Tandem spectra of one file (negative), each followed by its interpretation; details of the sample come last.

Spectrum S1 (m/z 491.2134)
59.0138,"571" C2H3O2-;
71.0138,"450" C3H3O2-;
73.0294,"481" C3H5O2-;
83.0138,"82" C4H3O2-;
85.0295,"46" C4H5O2-;
89.0245,"96" C3H5O3-;
101.0244,"299" C4H5O3-;
113.0245,"89" C5H5O3-;
153.1284,"42" C10H17O-;
199.1340,"65" C11H19O3-;
243.1018,"50" C15H15O3-;
405.2119,"93" C19H33O9-;
447.2233,"999" C21H35O10-;
448.2270,"49"
Composition C22H35O12-; not identified further. Likely class: Prenol lipids. Confidence 1.00. Energy setting: 27.5.

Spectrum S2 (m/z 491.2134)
59.0138,"999" C2H3O2-;
61.9882,"57";
71.0138,"210" C3H3O2-;
73.0295,"188" C3H5O2-;
85.0297,"82" C4H5O2-;
89.0243,"110" C3H5O3-;
101.0244,"165" C4H5O3-;
113.0247,"110" C5H5O3-;
116.9285,"63";
119.0350,"57" C4H7O4-;
149.0973,"115" C10H13O-;
167.1080,"193" C10H15O2-;
431.2277,"124";
447.2243,"71" C21H35O10-
Composition C22H35O12-; not identified further. Likely class: Prenol lipids. Confidence 0.99. Energy setting: 27.5.

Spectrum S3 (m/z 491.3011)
57.0345,"90" C3H5O-;
59.0136,"44" C2H3O2-;
61.9881,"40";
69.0348,"17";
93.0343,"26" C6H5O-;
109.0659,"517" C7H9O-;
204.1208,"18";
299.2378,"104" C21H31O-;
327.2685,"81" C23H35O-;
375.2907,"102" C24H39O3-;
376.7196,"17";
429.3020,"64" C27H41O4-;
447.3114,"359" C27H43O5-;
491.3009,"999" C28H43O7- (precursor)
Ion C28H43O7-, likely [M-H]- of C28H44O7; structure open. Confidence 0.84. Energy setting: 27.5.

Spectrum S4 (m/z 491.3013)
57.0344,"60" C3H5O-;
59.0136,"26" C2H3O2-;
61.9884,"92";
69.0344,"27" C4H5O-;
101.0608,"73" C5H9O2-;
109.0659,"458" C7H9O-;
343.2635,"65" C23H35O2-;
359.2604,"22" C23H35O3-;
371.2941,"22";
375.2906,"105" C24H39O3-;
429.2989,"43";
447.3108,"359" C27H43O5-;
448.3164,"28";
491.3012,"999" C28H43O7- (precursor)
Composition C28H43O7-; not identified further. Confidence 0.95. Energy setting: 27.5.

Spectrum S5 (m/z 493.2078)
59.0138,"999" C2H3O2-;
61.9883,"387";
71.0138,"224" C3H3O2-;
73.0294,"211" C3H5O2-;
85.0294,"58" C4H5O2-;
89.0244,"198" C3H5O3-;
101.0245,"230" C4H5O3-;
113.0246,"121" C5H5O3-;
119.0349,"76" C4H7O4-;
162.0687,"58";
253.1234,"400" C17H17O2-;
271.1340,"129" C17H19O3-;
313.1458,"72" C19H21O4-;
330.1477,"53"
Composition C25H33O10-; not identified further. Confidence 0.97. Energy setting: 27.5.

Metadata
Species named by the depositors: Stemona japonica
Mass spectrometer: Q Exactive
Project: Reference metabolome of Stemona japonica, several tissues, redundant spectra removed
